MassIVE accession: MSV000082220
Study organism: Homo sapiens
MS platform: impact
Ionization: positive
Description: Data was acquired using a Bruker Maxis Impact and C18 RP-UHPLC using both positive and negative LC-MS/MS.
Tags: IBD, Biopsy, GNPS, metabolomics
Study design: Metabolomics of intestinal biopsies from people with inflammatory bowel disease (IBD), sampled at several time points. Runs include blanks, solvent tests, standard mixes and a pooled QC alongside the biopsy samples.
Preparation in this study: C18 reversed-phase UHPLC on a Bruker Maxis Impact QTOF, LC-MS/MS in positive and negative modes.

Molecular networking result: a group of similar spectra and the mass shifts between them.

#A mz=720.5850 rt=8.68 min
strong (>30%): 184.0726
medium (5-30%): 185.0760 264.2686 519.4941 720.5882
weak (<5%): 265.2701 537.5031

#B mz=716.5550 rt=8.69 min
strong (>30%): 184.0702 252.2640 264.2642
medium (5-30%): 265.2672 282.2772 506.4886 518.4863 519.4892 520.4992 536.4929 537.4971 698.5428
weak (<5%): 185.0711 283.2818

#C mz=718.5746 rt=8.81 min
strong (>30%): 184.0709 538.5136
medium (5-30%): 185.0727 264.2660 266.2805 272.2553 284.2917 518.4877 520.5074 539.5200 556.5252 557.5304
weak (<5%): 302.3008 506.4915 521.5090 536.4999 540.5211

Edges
C - B: 2.0197 (+H2)
A - B: 4.0300 (+H4)

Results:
B: Main product ions: 698.5428 C40H77NO6P+, 282.2772 C18H36NO+. Lipid: PC O-32:2 (C40H78NO7P, [M+H]+).
C: [M+H]+ of PC O-32:1, C40H80NO7P (rule-based lipid annotation). Sum composition; the individual chains are not resolved.
A: Fragment formulas: 264.2686 C18H34N+, 184.0726 C5H15NO4P+. Level 3: PC O-32:0 | C40H82NO7P | [M+H]+.
